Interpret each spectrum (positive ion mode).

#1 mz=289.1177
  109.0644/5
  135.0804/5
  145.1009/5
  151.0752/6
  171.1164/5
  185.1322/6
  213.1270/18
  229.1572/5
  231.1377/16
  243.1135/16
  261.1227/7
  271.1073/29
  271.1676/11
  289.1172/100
Likely formula C15H16N2O4 ([M+H]+, ion C15H17N2O4+). Confidence 0.96. tR 7.6 min.
Fragment ions: 109.0644 C7H9O+; 135.0804 C9H11O+; 145.1009 C11H13+; 151.0752 C9H11O2+; 171.1164 C13H15+; 185.1322 C14H17+; 261.1227 C14H17N2O3+; 271.1073 C15H15N2O3+; 289.1172 C15H17N2O4+ precursor

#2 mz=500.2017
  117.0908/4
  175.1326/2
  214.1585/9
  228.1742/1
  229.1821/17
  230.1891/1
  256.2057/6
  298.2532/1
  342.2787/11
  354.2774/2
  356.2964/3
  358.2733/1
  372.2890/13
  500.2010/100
No confident match or formula. tR 7.6 min.

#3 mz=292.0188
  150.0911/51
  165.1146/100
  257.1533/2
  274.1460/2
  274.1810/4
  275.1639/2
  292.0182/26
No annotation. tR 7.7 min.

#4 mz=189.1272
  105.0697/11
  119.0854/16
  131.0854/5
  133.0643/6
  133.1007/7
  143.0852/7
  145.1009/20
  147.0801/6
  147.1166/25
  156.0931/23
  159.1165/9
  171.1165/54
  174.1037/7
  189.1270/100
Composition C13H17O+; not identified further. Confidence 1.00. tR 7.7 min.
Fragment ions: 105.0697 C8H9+; 119.0854 C9H11+; 131.0854 C10H11+; 133.0643 C9H9O+; 133.1007 C10H13+; 143.0852 C11H11+; 145.1009 C11H13+; 147.0801 C10H11O+; 147.1166 C11H15+; 156.0931 C12H12+•; 159.1165 C12H15+; 171.1165 C13H15+; 174.1037 C12H14O+•; 189.1270 C13H17O+ precursor

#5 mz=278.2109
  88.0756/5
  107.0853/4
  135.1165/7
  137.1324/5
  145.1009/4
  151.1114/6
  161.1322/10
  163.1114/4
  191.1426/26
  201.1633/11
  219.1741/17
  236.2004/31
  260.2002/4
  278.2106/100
Likely formula C17H27NO2 ([M+H]+, ion C17H28NO2+). Confidence 0.89. tR 8.0 min.
Fragment ions: 88.0756 C4H10NO+; 107.0853 C8H11+; 135.1165 C10H15+; 137.1324 C10H17+; 145.1009 C11H13+; 151.1114 C10H15O+; 161.1322 C12H17+; 163.1114 C11H15O+; 191.1426 C13H19O+; 201.1633 C15H21+; 219.1741 C15H23O+; 236.2004 C15H26NO+; 260.2002 C17H26NO+; 278.2106 C17H28NO2+ precursor

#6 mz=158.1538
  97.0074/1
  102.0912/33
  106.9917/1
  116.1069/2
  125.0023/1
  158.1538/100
Likely formula C9H19NO ([M+H]+, ion C9H20NO+). Confidence 0.90. tR 8.1 min.
Fragment ions: 102.0912 C5H12NO+; 116.1069 C6H14NO+; 158.1538 C9H20NO+ precursor

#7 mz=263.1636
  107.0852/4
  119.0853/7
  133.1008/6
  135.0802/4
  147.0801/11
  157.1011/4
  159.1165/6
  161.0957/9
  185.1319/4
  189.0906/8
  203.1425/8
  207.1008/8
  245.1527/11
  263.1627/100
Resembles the [M+H-H2O]+ spectrum of artemisinin (CC1CCC2C(C)C(=O)OC3OC4(C)CCC1C32OO4, m/z 265.1434); the precursor differs by +CH2 -O. Ion formula C16H23O3+. Treat the relationship as a lead only. tR 8.1 min.
Fragment ions: 107.0852 C8H11+; 119.0853 C9H11+; 133.1008 C10H13+; 135.0802 C9H11O+; 147.0801 C10H11O+; 157.1011 C12H13+; 159.1165 C12H15+; 161.0957 C11H13O+; 185.1319 C14H17+; 189.0906 C12H13O2+; 203.1425 C14H19O+; 207.1008 C12H15O3+; 245.1527 C16H21O2+; 263.1627 C16H23O3+ precursor

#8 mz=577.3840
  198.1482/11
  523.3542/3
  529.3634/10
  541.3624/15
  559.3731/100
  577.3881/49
Best ion formula, uncertain: C32H53N2O7+. Confidence 0.55. tR 8.1 min.
Fragment ions: 198.1482 C11H20NO2+; 529.3634 C31H49N2O5+; 541.3624 C32H49N2O5+; 559.3731 C32H51N2O6+; 577.3881 C32H53N2O7+ precursor

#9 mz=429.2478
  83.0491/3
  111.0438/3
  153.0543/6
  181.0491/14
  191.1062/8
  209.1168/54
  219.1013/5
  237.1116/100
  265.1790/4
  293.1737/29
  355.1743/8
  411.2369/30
Composition C22H37O8+; not identified further. Confidence 0.98. tR 8.2 min.
Fragment ions: 153.0543 C8H9O3+; 181.0491 C9H9O4+; 191.1062 C12H15O2+; 209.1168 C12H17O3+; 219.1013 C13H15O3+; 237.1116 C13H17O4+; 265.1790 C16H25O3+; 293.1737 C17H25O4+; 355.1743 C18H27O7+; 411.2369 C22H35O7+

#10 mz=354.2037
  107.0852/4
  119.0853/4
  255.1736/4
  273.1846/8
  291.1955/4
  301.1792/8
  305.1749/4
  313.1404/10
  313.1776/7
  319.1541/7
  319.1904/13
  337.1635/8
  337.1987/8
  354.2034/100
Composition C20H29NNaO3+; not identified further. This ion alone may not settle the call. Confidence 0.98. tR 8.3 min.
Fragment ions: 107.0852 C8H11+; 119.0853 C9H11+; 255.1736 C18H23O+; 273.1846 C18H25O2+; 291.1955 C18H27O3+; 301.1792 C19H25O3+; 313.1776 C18H26NaO3+; 354.2034 C20H29NNaO3+ precursor

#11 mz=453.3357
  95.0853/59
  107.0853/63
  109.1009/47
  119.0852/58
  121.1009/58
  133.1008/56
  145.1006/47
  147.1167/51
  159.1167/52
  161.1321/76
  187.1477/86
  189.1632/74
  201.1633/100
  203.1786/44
Composition C30H45O3+; not identified further. Class: Prenol lipids. Confidence 1.00. tR 8.7 min.
Fragment ions: 95.0853 C7H11+; 107.0853 C8H11+; 109.1009 C8H13+; 119.0852 C9H11+; 121.1009 C9H13+; 133.1008 C10H13+; 145.1006 C11H13+; 147.1167 C11H15+; 159.1167 C12H15+; 161.1321 C12H17+; 187.1477 C14H19+; 189.1632 C14H21+; 201.1633 C15H21+; 203.1786 C15H23+

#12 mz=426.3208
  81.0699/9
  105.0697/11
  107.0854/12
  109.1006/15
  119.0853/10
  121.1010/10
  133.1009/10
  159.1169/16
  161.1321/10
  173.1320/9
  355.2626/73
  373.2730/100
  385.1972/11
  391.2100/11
[M+NH4]+ of C24H40O5. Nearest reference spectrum cholic acid, CC(CCC(=O)O)C1CCC2C3C(O)CC4CC(O)CCC4(C)C3CC(O)C12C; the fit is partial, so an isomer is as likely. Belongs to Lipids and lipid-like molecules / Steroids and steroid derivatives. tR 8.7 min.
Fragment ions: 81.0699 C6H9+; 105.0697 C8H9+; 107.0854 C8H11+; 109.1006 C8H13+; 119.0853 C9H11+; 121.1010 C9H13+; 133.1009 C10H13+; 159.1169 C12H15+; 161.1321 C12H17+; 173.1320 C13H17+; 355.2626 C24H35O2+; 373.2730 C24H37O3+

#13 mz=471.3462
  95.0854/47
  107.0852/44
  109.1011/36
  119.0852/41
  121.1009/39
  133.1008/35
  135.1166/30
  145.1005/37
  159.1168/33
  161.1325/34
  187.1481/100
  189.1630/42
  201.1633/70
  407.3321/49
Composition C30H47O4+; not identified further. Class: Prenol lipids. Confidence 1.00. tR 8.7 min.
Fragment ions: 95.0854 C7H11+; 107.0852 C8H11+; 109.1011 C8H13+; 119.0852 C9H11+; 121.1009 C9H13+; 133.1008 C10H13+; 135.1166 C10H15+; 145.1005 C11H13+; 159.1168 C12H15+; 161.1325 C12H17+; 187.1481 C14H19+; 189.1630 C14H21+; 201.1633 C15H21+

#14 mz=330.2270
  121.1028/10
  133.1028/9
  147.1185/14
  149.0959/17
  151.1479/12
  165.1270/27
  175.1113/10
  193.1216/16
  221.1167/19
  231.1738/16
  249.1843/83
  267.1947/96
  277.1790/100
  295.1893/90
Likely formula C17H28O5 ([M+NH4]+, ion C17H32NO5+). Confidence 0.99. tR 8.7 min.
Fragment ions: 149.0959 C10H13O+; 151.1479 C11H19+; 165.1270 C11H17O+; 175.1113 C12H15O+; 231.1738 C16H23O+; 249.1843 C16H25O2+; 267.1947 C16H27O3+; 277.1790 C17H25O3+; 295.1893 C17H27O4+

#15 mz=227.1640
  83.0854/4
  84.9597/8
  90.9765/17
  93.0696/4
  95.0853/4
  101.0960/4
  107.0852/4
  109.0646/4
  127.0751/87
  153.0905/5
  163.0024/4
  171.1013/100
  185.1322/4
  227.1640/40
Composition C13H23O3+; not identified further. Confidence 0.99. tR 8.8 min.
Fragment ions: 83.0854 C6H11+; 95.0853 C7H11+; 109.0646 C7H9O+; 127.0751 C7H11O2+; 153.0905 C9H13O2+; 171.1013 C9H15O3+; 227.1640 C13H23O3+ precursor

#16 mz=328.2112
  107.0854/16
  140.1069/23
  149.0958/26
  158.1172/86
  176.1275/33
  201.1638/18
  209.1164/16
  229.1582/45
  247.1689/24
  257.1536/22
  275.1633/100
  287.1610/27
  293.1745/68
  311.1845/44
Composition C17H30NO5+; not identified further. Confidence 0.98. tR 9.0 min.
Fragment ions: 107.0854 C8H11+; 149.0958 C10H13O+; 158.1172 C8H16NO2+; 176.1275 C8H18NO3+; 201.1638 C15H21+; 209.1164 C12H17O3+; 229.1582 C16H21O+; 247.1689 C16H23O2+; 257.1536 C17H21O2+; 275.1633 C17H23O3+; 293.1745 C17H25O4+; 311.1845 C17H27O5+

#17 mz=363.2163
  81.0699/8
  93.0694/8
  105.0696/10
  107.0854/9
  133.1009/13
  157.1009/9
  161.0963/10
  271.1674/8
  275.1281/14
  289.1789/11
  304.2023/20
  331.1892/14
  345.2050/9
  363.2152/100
Likely formula C21H30O5 ([M+H]+, ion C21H31O5+). Confidence 0.89. tR 9.1 min.
Fragment ions: 81.0699 C6H9+; 93.0694 C7H9+; 105.0696 C8H9+; 107.0854 C8H11+; 133.1009 C10H13+; 157.1009 C12H13+; 161.0963 C11H13O+; 275.1281 C16H19O4+; 289.1789 C18H25O3+; 304.2023 C19H28O3+•; 331.1892 C20H27O4+; 345.2050 C21H29O4+; 363.2152 C21H31O5+ precursor

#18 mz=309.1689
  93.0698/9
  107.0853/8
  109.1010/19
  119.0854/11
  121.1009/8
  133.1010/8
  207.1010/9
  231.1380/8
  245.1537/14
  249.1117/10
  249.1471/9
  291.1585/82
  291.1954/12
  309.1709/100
Composition C17H25O5+; not identified further. Confidence 0.99. tR 9.1 min.
Fragment ions: 93.0698 C7H9+; 107.0853 C8H11+; 109.1010 C8H13+; 119.0854 C9H11+; 121.1009 C9H13+; 133.1010 C10H13+; 207.1010 C12H15O3+; 231.1380 C15H19O2+; 245.1537 C16H21O2+; 249.1117 C14H17O4+; 291.1585 C17H23O4+; 309.1709 C17H25O5+ precursor

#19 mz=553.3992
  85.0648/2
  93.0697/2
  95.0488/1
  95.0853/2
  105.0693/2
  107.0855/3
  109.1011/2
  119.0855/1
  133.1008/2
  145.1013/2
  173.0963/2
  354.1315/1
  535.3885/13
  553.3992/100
Composition C34H53N2O4+; not identified further. Confidence 0.93. tR 9.3 min.
Fragment ions: 85.0648 C5H9O+; 93.0697 C7H9+; 95.0488 C6H7O+; 95.0853 C7H11+; 105.0693 C8H9+; 107.0855 C8H11+; 109.1011 C8H13+; 119.0855 C9H11+; 133.1008 C10H13+; 145.1013 C11H13+; 173.0963 C12H13O+; 535.3885 C34H51N2O3+; 553.3992 C34H53N2O4+ precursor
Possible structures for C34H52N2O4 [M+H]+ (probability): 0.10 [O-]C1C23CCCCCCCC4OC4CCCN4CCC5C(C2)C[N+]12CCCC=CCC=CC=CC(O)C(O)C52C43 (in silico); 0.04 [O-]C1C23CCCCCCC(O)C=CCCCN4CCC5C(C2)C[N+]12CCCC=CCC=CC=CC(O)C(O)C52C43 (in silico); 0.86 not listed

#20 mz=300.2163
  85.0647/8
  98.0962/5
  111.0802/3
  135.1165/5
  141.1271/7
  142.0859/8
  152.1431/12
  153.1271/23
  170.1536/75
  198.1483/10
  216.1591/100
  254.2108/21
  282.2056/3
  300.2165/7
Likely formula C16H29NO4 ([M+H]+, ion C16H30NO4+). Class: Carboxylic acids and derivatives. Confidence 0.97. tR 9.4 min.
Fragment ions: 85.0647 C5H9O+; 98.0962 C6H12N+; 135.1165 C10H15+; 141.1271 C9H17O+; 142.0859 C7H12NO2+; 152.1431 C10H18N+; 153.1271 C10H17O+; 170.1536 C10H20NO+; 198.1483 C11H20NO2+; 216.1591 C11H22NO3+; 254.2108 C15H28NO2+; 300.2165 C16H30NO4+ precursor

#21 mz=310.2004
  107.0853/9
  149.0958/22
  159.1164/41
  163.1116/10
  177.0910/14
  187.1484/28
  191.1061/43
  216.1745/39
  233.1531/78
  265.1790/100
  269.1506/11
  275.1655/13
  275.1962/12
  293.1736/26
Composition C17H28NO4+; not identified further. Confidence 0.99. tR 9.5 min.
Fragment ions: 107.0853 C8H11+; 149.0958 C10H13O+; 159.1164 C12H15+; 163.1116 C11H15O+; 177.0910 C11H13O2+; 187.1484 C14H19+; 191.1061 C12H15O2+; 216.1745 C15H22N+; 233.1531 C15H21O2+; 265.1790 C16H25O3+; 293.1736 C17H25O4+

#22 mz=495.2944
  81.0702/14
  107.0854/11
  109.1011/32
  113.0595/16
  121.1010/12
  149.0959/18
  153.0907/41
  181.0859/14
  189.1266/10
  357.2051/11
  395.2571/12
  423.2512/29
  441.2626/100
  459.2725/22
Composition C27H43O8+; not identified further. Confidence 0.99. tR 9.5 min.
Fragment ions: 81.0702 C6H9+; 107.0854 C8H11+; 109.1011 C8H13+; 113.0595 C6H9O2+; 121.1010 C9H13+; 149.0959 C10H13O+; 153.0907 C9H13O2+; 181.0859 C10H13O3+; 189.1266 C13H17O+; 395.2571 C26H35O3+; 423.2512 C27H35O4+; 441.2626 C27H37O5+; 459.2725 C27H39O6+

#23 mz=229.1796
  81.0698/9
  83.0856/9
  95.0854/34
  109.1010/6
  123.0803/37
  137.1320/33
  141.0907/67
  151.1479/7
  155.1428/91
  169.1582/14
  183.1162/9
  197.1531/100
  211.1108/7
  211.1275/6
Likely formula C13H24O3 ([M+H]+, ion C13H25O3+). Confidence 0.98. tR 9.6 min.
Fragment ions: 81.0698 C6H9+; 83.0856 C6H11+; 95.0854 C7H11+; 109.1010 C8H13+; 123.0803 C8H11O+; 137.1320 C10H17+; 141.0907 C8H13O2+; 151.1479 C11H19+; 155.1428 C10H19O+; 169.1582 C11H21O+; 197.1531 C12H21O2+

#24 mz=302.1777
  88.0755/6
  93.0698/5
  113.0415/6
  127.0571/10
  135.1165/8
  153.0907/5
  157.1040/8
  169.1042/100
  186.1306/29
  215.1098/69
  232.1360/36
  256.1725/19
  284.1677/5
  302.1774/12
Likely formula C15H27NO3S ([M+H]+, ion C15H28NO3S+). Class: Carboxylic acids and derivatives. Confidence 0.96. tR 9.6 min.
Fragment ions: 88.0755 C4H10NO+; 93.0698 C7H9+; 113.0415 C6H9S+; 127.0571 C7H11S+; 135.1165 C10H15+; 153.0907 C9H13O2+; 157.1040 C9H17S+; 169.1042 C10H17S+; 186.1306 C10H20NS+; 215.1098 C11H19O2S+; 232.1360 C11H22NO2S+; 256.1725 C14H26NOS+; 284.1677 C15H26NO2S+; 302.1774 C15H28NO3S+ precursor

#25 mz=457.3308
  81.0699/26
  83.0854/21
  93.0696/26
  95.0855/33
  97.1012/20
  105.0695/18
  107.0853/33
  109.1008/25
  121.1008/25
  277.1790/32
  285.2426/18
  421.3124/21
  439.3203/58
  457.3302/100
Composition C29H45O4+; not identified further. Confidence 1.00. tR 9.7 min.
Fragment ions: 81.0699 C6H9+; 83.0854 C6H11+; 93.0696 C7H9+; 95.0855 C7H11+; 97.1012 C7H13+; 105.0695 C8H9+; 107.0853 C8H11+; 109.1008 C8H13+; 121.1008 C9H13+; 277.1790 C17H25O3+; 285.2426 C17H33O3+; 439.3203 C29H43O3+; 457.3302 C29H45O4+ precursor

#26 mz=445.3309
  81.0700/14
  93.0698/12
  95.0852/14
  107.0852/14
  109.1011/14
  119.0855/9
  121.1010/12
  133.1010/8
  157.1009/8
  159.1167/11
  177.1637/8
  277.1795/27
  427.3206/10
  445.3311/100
Composition C28H45O4+; not identified further. Confidence 1.00. tR 9.8 min.
Fragment ions: 81.0700 C6H9+; 93.0698 C7H9+; 95.0852 C7H11+; 107.0852 C8H11+; 109.1011 C8H13+; 119.0855 C9H11+; 121.1010 C9H13+; 133.1010 C10H13+; 157.1009 C12H13+; 159.1167 C12H15+; 177.1637 C13H21+; 277.1795 C17H25O3+; 427.3206 C28H43O3+; 445.3311 C28H45O4+ precursor

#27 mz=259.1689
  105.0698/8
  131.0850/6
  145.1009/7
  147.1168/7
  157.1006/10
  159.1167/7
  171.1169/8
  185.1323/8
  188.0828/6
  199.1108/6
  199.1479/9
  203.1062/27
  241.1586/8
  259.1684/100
Composition C17H23O2+; not identified further. Confidence 1.00. tR 9.8 min.
Fragment ions: 105.0698 C8H9+; 131.0850 C10H11+; 145.1009 C11H13+; 147.1168 C11H15+; 157.1006 C12H13+; 159.1167 C12H15+; 171.1169 C13H15+; 185.1323 C14H17+; 188.0828 C12H12O2+•; 199.1108 C14H15O+; 199.1479 C15H19+; 203.1062 C13H15O2+; 241.1586 C17H21O+; 259.1684 C17H23O2+ precursor

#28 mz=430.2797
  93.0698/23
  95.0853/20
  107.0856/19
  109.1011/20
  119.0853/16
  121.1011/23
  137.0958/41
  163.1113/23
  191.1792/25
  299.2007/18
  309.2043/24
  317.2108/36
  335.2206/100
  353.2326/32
Likely formula C22H36O7 ([M+NH4]+, ion C22H40NO7+). Confidence 0.94. tR 9.8 min.
Fragment ions: 93.0698 C7H9+; 95.0853 C7H11+; 107.0856 C8H11+; 109.1011 C8H13+; 119.0853 C9H11+; 121.1011 C9H13+; 137.0958 C9H13O+; 163.1113 C11H15O+; 191.1792 C14H23+; 299.2007 C20H27O2+; 317.2108 C20H29O3+; 335.2206 C20H31O4+; 353.2326 C20H33O5+

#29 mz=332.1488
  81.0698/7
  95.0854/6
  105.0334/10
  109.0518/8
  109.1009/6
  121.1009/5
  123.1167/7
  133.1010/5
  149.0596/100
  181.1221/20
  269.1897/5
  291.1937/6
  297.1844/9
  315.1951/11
Composition C18H22NO5+; not identified further. Confidence 0.92. tR 9.9 min.
Fragment ions: 81.0698 C6H9+; 95.0854 C7H11+; 105.0334 C7H5O+; 109.1009 C8H13+; 121.1009 C9H13+; 123.1167 C9H15+; 133.1010 C10H13+; 149.0596 C9H9O2+; 181.1221 C11H17O2+

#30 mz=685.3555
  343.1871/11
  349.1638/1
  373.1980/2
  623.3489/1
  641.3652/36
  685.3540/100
Likely formula C36H54O11 ([M+Na]+, ion C36H54NaO11+). Confidence 0.93. tR 10.3 min.
Fragment ions: 343.1871 C19H28NaO4+; 349.1638 C19H25O6+; 373.1980 C20H30NaO5+; 641.3652 C35H54NaO9+; 685.3540 C36H54NaO11+ precursor
